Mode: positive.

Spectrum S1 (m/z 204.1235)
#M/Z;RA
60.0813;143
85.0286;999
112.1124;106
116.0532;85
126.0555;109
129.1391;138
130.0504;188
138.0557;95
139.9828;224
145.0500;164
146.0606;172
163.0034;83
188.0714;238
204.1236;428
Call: Composition C9H18NO4+; not identified further. Retention time: 119 s.
Assigned peaks: 60.0813 C3H10N+ (loss of C6H8O4); 85.0286 C4H5O2+ (loss of C5H13NO2); 112.1124 C7H14N+ (loss of C2H4O4); 126.0555 C6H8NO2+ (loss of C3H10O2); 130.0504 C5H8NO3+ (loss of C4H10O); 138.0557 C7H8NO2+ (loss of C2H10O2); 145.0500 C6H9O4+ (loss of C3H9N); 204.1236 C9H18NO4+ precursor

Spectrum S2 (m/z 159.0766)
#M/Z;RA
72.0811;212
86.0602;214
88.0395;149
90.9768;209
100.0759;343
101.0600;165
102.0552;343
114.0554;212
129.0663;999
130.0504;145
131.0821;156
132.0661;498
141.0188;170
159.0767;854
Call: Composition C6H11N2O3+; not identified further. Likely class: Carboxylic acids and derivatives. Retention time: 33 s.
Chance of each structure for C6H10N2O3 [M+H]+: 2-[cyanomethyl(2-hydroxyethyl)amino]acetic acid, N#CCN(CCO)CC(=O)O: 19%; not listed: 81%
Assigned peaks: 72.0811 C4H10N+ (loss of C2HNO3); 86.0602 C4H8NO+ (loss of C2H3NO2); 88.0395 C3H6NO2+ (loss of C3H5NO); 100.0759 C5H10NO+ (loss of CHNO2); 101.0600 C5H9O2+ (loss of CH2N2O); 102.0552 C4H8NO2+ (loss of C2H3NO); 114.0554 C5H8NO2+ (loss of CH3NO); 129.0663 C5H9N2O2+ (loss of CH2O); 130.0504 C5H8NO3+ (loss of CH3N); 131.0821 C5H11N2O2+ (loss of CO); 132.0661 C5H10NO3+ (loss of HCN); 159.0767 C6H11N2O3+ precursor

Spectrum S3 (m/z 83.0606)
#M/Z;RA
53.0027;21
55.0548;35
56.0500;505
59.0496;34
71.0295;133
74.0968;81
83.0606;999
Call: C4H7N2+; most likely C4H6N2 as [M+H]+. No structure assigned. Retention time: 76 s.
Chance of each structure for C4H6N2 [M+H]+: Fomepizole, Cc1cn[nH]c1: 35%; 4-methylimidazole, Cc1cnc[nH]1: 6%; not listed: 59%
Assigned peaks: 56.0500 C3H6N+ (loss of HCN); 83.0606 C4H7N2+ precursor

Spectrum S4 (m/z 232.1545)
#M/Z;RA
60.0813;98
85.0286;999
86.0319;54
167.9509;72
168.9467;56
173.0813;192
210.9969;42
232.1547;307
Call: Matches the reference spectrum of CAR 4:0: C11H21NO4, ion [M+H]+. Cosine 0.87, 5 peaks. Retention time: 79 s.
Assigned peaks: 60.0813 C3H10N+ (loss of C8H12O4); 85.0286 C4H5O2+ (loss of C7H17NO2); 173.0813 C8H13O4+ (loss of C3H9N); 232.1547 C11H22NO4+ precursor

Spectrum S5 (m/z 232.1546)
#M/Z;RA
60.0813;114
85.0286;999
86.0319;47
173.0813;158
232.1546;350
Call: [M+H]+ of CAR 4:0, C11H21NO4; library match, given at the level the spectrum supports. (acylcarnitine). Retention time: 47 s.
Assigned peaks: 60.0813 C3H10N+ (loss of C8H12O4); 85.0286 C4H5O2+ (loss of C7H17NO2); 173.0813 C8H13O4+ (loss of C3H9N); 232.1546 C11H22NO4+ precursor

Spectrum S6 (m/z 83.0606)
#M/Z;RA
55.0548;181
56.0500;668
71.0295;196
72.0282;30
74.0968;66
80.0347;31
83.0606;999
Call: C4H7N2+; most likely C4H6N2 as [M+H]+. No structure assigned. Retention time: 55 s.
Chance of each structure for C4H6N2 [M+H]+: Fomepizole, Cc1cn[nH]c1: 35%; 4-methylimidazole, Cc1cnc[nH]1: 6%; not listed: 59%
Assigned peaks: 56.0500 C3H6N+ (loss of HCN); 83.0606 C4H7N2+ precursor

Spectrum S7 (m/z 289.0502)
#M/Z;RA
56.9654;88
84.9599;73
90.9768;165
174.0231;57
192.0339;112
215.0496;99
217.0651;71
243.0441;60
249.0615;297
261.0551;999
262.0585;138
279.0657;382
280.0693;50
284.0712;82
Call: No confident match or formula. Retention time: 61 s.

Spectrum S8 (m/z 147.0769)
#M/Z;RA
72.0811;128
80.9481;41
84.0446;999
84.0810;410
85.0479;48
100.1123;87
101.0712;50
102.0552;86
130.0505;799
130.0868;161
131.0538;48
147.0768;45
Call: [M+H]+ of C5H10N2O3: Glutamine, NC(=O)CCC(N)C(=O)O. Retention time: 43 s.
Chance of each structure for C5H10N2O3 [M+H]+: Glutamine, NC(=O)CCC(N)C(=O)O: 94%; not listed: 6%
Assigned peaks: 72.0811 C4H10N+ (loss of CHNO3); 84.0446 C4H6NO+ (loss of CH5NO2); 101.0712 C4H9N2O+ (loss of CH2O2); 102.0552 C4H8NO2+ (loss of CH3NO); 130.0505 C5H8NO3+ (loss of NH3); 147.0768 C5H11N2O3+ precursor

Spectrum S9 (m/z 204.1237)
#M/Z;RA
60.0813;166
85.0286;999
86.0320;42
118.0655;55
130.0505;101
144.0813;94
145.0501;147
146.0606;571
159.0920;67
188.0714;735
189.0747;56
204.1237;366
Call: Composition C9H18NO4+; not identified further. Retention time: 44 s.
Assigned peaks: 60.0813 C3H10N+ (loss of C6H8O4); 85.0286 C4H5O2+ (loss of C5H13NO2); 118.0655 C8H8N+ (loss of CH10O4); 130.0505 C5H8NO3+ (loss of C4H10O); 145.0501 C6H9O4+ (loss of C3H9N); 204.1237 C9H18NO4+ precursor

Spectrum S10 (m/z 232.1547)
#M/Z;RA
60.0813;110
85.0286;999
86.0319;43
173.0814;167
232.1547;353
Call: Lipid CAR 4:0 (C11H21NO4, [M+H]+), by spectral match. Retention time: 36 s.
Assigned peaks: 60.0813 C3H10N+ (loss of C8H12O4); 85.0286 C4H5O2+ (loss of C7H17NO2); 173.0814 C8H13O4+ (loss of C3H9N); 232.1547 C11H22NO4+ precursor

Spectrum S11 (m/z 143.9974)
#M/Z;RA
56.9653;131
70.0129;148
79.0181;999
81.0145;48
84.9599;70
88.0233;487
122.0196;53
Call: No annotation. Retention time: 127 s.

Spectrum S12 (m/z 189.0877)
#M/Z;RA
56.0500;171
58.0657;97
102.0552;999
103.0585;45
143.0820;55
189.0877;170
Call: Composition C7H13N2O4+; not identified further. Possibly formed in the source. Retention time: 34 s.
Assigned peaks: 56.0500 C3H6N+ (loss of C4H7NO4); 58.0657 C3H8N+ (loss of C4H5NO4); 102.0552 C4H8NO2+ (loss of C3H5NO2); 143.0820 C6H11N2O2+ (loss of CH2O2); 189.0877 C7H13N2O4+ precursor

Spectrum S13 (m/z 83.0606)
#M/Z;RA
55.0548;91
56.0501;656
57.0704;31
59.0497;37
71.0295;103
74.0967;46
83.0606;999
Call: C4H7N2+; most likely C4H6N2 as [M+H]+. No structure assigned. Retention time: 66 s.
Chance of each structure for C4H6N2 [M+H]+: Fomepizole, Cc1cn[nH]c1: 35%; 4-methylimidazole, Cc1cnc[nH]1: 6%; not listed: 59%
Assigned peaks: 56.0501 C3H6N+ (loss of HCN); 83.0606 C4H7N2+ precursor

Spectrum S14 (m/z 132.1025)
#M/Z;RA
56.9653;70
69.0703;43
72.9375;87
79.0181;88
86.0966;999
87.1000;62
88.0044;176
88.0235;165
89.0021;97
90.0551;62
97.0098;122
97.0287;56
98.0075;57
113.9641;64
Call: C6H14NO2+; most likely C6H13NO2 as [M+H]+. No structure assigned. Likely class: Carboxylic acids and derivatives. Retention time: 81 s.
Chance of each structure for C6H13NO2 [M+H]+: Leucine, CC(C)CC(N)C(=O)O: 24%; Isoleucine, CCC(C)C(N)C(=O)O: 8%; Norleucine, CCCCC(N)C(=O)O: 3%; not listed: 65%
Assigned peaks: 69.0703 C5H9+ (loss of CH5NO2); 86.0966 C5H12N+ (loss of CH2O2); 90.0551 C3H8NO2+ (loss of C3H6)

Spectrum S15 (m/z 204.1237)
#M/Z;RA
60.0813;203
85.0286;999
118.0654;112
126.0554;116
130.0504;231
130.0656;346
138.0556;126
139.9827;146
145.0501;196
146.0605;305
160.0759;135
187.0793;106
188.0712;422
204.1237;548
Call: Composition C9H18NO4+; not identified further. Retention time: 142 s.
Assigned peaks: 60.0813 C3H10N+ (loss of C6H8O4); 85.0286 C4H5O2+ (loss of C5H13NO2); 118.0654 C8H8N+ (loss of CH10O4); 126.0554 C6H8NO2+ (loss of C3H10O2); 130.0504 C5H8NO3+ (loss of C4H10O); 138.0556 C7H8NO2+ (loss of C2H10O2); 145.0501 C6H9O4+ (loss of C3H9N); 204.1237 C9H18NO4+ precursor

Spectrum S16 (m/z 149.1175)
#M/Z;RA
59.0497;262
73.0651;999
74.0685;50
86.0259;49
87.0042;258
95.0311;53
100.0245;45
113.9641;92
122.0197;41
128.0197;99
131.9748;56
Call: C7H17O3+; most likely C7H16O3 as [M+H]+. No structure assigned. Likely class: Organooxygen compounds. Retention time: 98 s.
Chance of each structure for C7H16O3 [M+H]+: 1-(1-methoxypropan-2-yloxy)propan-2-ol, COCC(C)OCC(C)O: 13%; 2-(2-methoxypropoxy)propan-1-ol, COC(C)COC(C)CO: 5%; not listed: 82%
Assigned peaks: 59.0497 C3H7O+ (loss of C4H10O2); 73.0651 C4H9O+ (loss of C3H8O2)

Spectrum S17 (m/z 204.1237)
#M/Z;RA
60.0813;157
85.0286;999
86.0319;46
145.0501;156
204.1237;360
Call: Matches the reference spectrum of Acetylcarnitine. Formula C9H18NO4, ion [M]+, structure CC(=O)OC(CC(=O)O)C[N+](C)(C)C. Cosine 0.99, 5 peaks. Retention time: 22 s.
Assigned peaks: 60.0813 C3H10N+ protonated trimethylamine; 85.0286 C4H5O2+ acylcarnitine marker; 145.0501 C6H9O4+ (loss of C3H9N); 204.1237 C9H18NO4+ precursor

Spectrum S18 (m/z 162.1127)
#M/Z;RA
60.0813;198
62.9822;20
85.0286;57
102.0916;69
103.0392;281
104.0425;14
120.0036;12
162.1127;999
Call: Composition C7H16NO3+; not identified further. Retention time: 16 s.
Assigned peaks: 60.0813 C3H10N+ (loss of C4H6O3); 85.0286 C4H5O2+ (loss of C3H11NO); 102.0916 C5H12NO+ (loss of C2H4O2); 103.0392 C4H7O3+ (loss of C3H9N); 162.1127 C7H16NO3+ precursor

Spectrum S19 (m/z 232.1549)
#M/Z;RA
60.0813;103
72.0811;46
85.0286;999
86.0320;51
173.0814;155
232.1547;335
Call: CAR 4:0, C11H21NO4, [M+H]+ (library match). (acylcarnitine). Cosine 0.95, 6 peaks. Retention time: 69 s.
Assigned peaks: 60.0813 C3H10N+ (loss of C8H12O4); 85.0286 C4H5O2+ (loss of C7H17NO2); 173.0814 C8H13O4+ (loss of C3H9N); 232.1547 C11H22NO4+ precursor

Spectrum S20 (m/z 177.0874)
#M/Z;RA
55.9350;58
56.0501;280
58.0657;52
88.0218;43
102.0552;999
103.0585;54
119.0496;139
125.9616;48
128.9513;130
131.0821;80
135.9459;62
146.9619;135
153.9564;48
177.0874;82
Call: C6H13N2O4+; most likely C6H12N2O4 as [M+H]+. No structure assigned. Retention time: 142 s.
Chance of each structure for C6H12N2O4 [M+H]+: Ethylenediaminediacetic acid, O=C(O)CNCCNCC(=O)O: 45%; 2-amino-3-(carboxymethylamino)butanoic acid, CC(NCC(=O)O)C(N)C(=O)O: 25%; 2-amino-4-(2-aminoacetyl)oxybutanoic acid, NCC(=O)OCCC(N)C(=O)O: 6%; not listed: 24%
Assigned peaks: 56.0501 C3H6N+ (loss of C3H7NO4); 58.0657 C3H8N+ (loss of C3H5NO4); 102.0552 C4H8NO2+ (loss of C2H5NO2); 131.0821 C5H11N2O2+ (loss of CH2O2); 177.0874 C6H13N2O4+ precursor

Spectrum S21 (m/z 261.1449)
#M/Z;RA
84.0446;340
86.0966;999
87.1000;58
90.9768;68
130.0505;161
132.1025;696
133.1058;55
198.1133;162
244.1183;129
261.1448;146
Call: Level 2: gamma-Glutamylleucine | C11H20N2O5 | [M+H]+ | CC(C)CC(NC(=O)CCC(N)C(=O)O)C(=O)O Stereochemistry is not determined. Retention time: 71 s.
Assigned peaks: 84.0446 C4H6NO+ (loss of C7H15NO4); 86.0966 C5H12N+ (loss of C6H9NO5); 130.0505 C5H8NO3+ (loss of C6H13NO2); 132.1025 C6H14NO2+ (loss of C5H7NO3); 198.1133 C10H16NO3+ (loss of CH5NO2); 244.1183 C11H18NO5+ (loss of NH3); 261.1448 C11H21N2O5+ precursor

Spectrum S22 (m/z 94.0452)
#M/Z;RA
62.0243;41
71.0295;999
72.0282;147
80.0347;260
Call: Unassigned. Retention time: 129 s.

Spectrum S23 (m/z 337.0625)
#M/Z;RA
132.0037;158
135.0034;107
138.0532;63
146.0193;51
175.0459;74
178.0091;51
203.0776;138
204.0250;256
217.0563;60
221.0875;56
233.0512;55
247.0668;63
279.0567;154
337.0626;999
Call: Not annotated. Retention time: 16 s.

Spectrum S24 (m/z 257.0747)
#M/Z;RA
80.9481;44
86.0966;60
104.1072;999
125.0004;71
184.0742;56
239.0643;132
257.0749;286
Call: Composition C8H14N2NaO6+; not identified further. This ion alone may not settle the call. Retention time: 43 s.
Assigned peaks: 86.0966 C5H12N+ (loss of C3H2NNaO6); 104.1072 C5H14NO+ (loss of C3NNaO5); 239.0643 C8H12N2NaO5+ (loss of H2O); 257.0749 C8H14N2NaO6+ precursor

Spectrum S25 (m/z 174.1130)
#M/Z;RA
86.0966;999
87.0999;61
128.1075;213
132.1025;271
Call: [M+H]+ of N-acetyl-l-leucine (C8H15NO3); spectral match. CC(=O)NC(CC(C)C)C(=O)O Stereochemistry is not determined. Belongs to Carboxylic acids and derivatives. Retention time: 121 s.
Assigned peaks: 86.0966 C5H12N+ (loss of C3H4O3); 128.1075 C7H14NO+ (loss of CH2O2); 132.1025 C6H14NO2+ (loss of C2H2O)

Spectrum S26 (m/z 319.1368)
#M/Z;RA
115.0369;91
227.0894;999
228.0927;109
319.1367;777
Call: C12H24NaO8+; most likely C12H24O8 as [M+Na]+. No structure assigned. Retention time: 43 s.
Assigned peaks: 115.0369 C3H8NaO3+; 227.0894 C9H16NaO5+ (loss of C3H8O3); 319.1367 C12H24NaO8+ precursor

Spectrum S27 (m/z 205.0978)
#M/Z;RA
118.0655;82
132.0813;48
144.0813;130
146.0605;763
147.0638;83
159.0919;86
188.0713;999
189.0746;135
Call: [M+H]+, C11H12N2O2, NC(Cc1c[nH]c2ccccc12)C(=O)O, Tryptophan [level 2] Could also be O=C(O)CNCc1c[nH]c2ccccc12. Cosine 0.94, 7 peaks. Retention time: 56 s.
Assigned peaks: 118.0655 C8H8N+ (loss of C3H5NO2); 132.0813 C9H10N+ (loss of C2H3NO2); 144.0813 C10H10N+ (loss of CH3NO2); 146.0605 C9H8NO+ (loss of C2H5NO); 159.0919 C10H11N2+ (loss of CH2O2); 188.0713 C11H10NO2+ (loss of NH3)

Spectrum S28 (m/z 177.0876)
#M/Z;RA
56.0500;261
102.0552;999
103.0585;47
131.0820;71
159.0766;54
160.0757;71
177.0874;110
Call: C6H13N2O4+; most likely C6H12N2O4 as [M+H]+. No structure assigned. Likely class: Carboxylic acids and derivatives. Retention time: 40 s.
Chance of each structure for C6H12N2O4 [M+H]+: Ethylenediaminediacetic acid, O=C(O)CNCCNCC(=O)O: 42%; 2-[2-aminoethyl(carboxymethyl)amino]acetic acid, NCCN(CC(=O)O)CC(=O)O: 11%; not listed: 47%
Assigned peaks: 56.0500 C3H6N+ (loss of C3H7NO4); 102.0552 C4H8NO2+ (loss of C2H5NO2); 131.0820 C5H11N2O2+ (loss of CH2O2); 159.0766 C6H11N2O3+ (loss of H2O); 177.0874 C6H13N2O4+ precursor

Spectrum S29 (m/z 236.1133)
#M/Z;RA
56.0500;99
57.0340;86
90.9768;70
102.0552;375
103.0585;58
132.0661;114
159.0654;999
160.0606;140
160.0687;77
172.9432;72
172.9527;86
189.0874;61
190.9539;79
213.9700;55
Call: Composition C9H18NO6+; not identified further. Retention time: 52 s.
Assigned peaks: 57.0340 C3H5O+ (loss of C6H13NO5); 159.0654 C7H11O4+ (loss of C2H7NO2); 160.0606 C6H10NO4+ (loss of C3H8O2)

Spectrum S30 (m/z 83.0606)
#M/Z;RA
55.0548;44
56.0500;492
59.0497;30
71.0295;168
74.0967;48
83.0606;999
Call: C4H7N2+; most likely C4H6N2 as [M+H]+. No structure assigned. Retention time: 34 s.
Chance of each structure for C4H6N2 [M+H]+: Fomepizole, Cc1cn[nH]c1: 35%; 4-methylimidazole, Cc1cnc[nH]1: 6%; not listed: 59%
Assigned peaks: 56.0500 C3H6N+ (loss of HCN); 83.0606 C4H7N2+ precursor

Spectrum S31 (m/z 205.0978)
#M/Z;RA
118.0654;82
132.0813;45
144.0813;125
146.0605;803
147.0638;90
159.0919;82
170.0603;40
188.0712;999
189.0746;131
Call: Putatively Tryptophan (C11H12N2O2, [M+H]+): NC(Cc1c[nH]c2ccccc12)C(=O)O Ambiguous: O=C(O)CNCc1c[nH]c2ccccc12 fits too. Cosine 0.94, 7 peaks. Retention time: 67 s.
Assigned peaks: 118.0654 C8H8N+ (loss of C3H5NO2); 132.0813 C9H10N+ (loss of C2H3NO2); 144.0813 C10H10N+ (loss of CH3NO2); 146.0605 C9H8NO+ (loss of C2H5NO); 159.0919 C10H11N2+ (loss of CH2O2); 170.0603 C11H8NO+ (loss of H2O + NH3); 188.0712 C11H10NO2+ (loss of NH3)

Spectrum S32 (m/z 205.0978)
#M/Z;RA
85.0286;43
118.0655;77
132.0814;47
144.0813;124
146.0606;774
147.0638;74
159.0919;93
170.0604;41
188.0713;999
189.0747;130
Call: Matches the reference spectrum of Tryptophan. Formula C11H12N2O2, ion [M+H]+, structure NC(Cc1c[nH]c2ccccc12)C(=O)O. Ambiguous: O=C(O)CNCc1c[nH]c2ccccc12 fits too. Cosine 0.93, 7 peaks. Retention time: 78 s.
Assigned peaks: 118.0655 C8H8N+ (loss of C3H5NO2); 132.0814 C9H10N+ (loss of C2H3NO2); 144.0813 C10H10N+ (loss of CH3NO2); 146.0606 C9H8NO+ (loss of C2H5NO); 159.0919 C10H11N2+ (loss of CH2O2); 170.0604 C11H8NO+ (loss of H2O + NH3); 188.0713 C11H10NO2+ (loss of NH3)

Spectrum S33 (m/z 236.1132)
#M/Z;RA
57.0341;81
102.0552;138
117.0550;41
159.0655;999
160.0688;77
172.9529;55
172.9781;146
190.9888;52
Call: [M+NH4]+ of C9H14O6: triacetin, CC(=O)OCC(COC(C)=O)OC(C)=O. Retention time: 104 s.
Chance of each structure for C9H14O6 [M+NH4]+: triacetin, CC(=O)OCC(COC(C)=O)OC(C)=O: 91%; not listed: 9%
Assigned peaks: 57.0341 C3H5O+ (loss of C6H13NO5); 117.0550 C5H9O3+ (loss of C4H9NO3); 159.0655 C7H11O4+ (loss of C2H7NO2)

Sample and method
Species: Mus musculus
MS platform: Q Exactive
Preparation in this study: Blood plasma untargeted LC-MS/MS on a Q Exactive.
Material: blood plasma
Time: 10 weeks
Data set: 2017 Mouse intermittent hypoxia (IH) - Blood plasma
Tags: intermittent hypoxia, Blood plasma
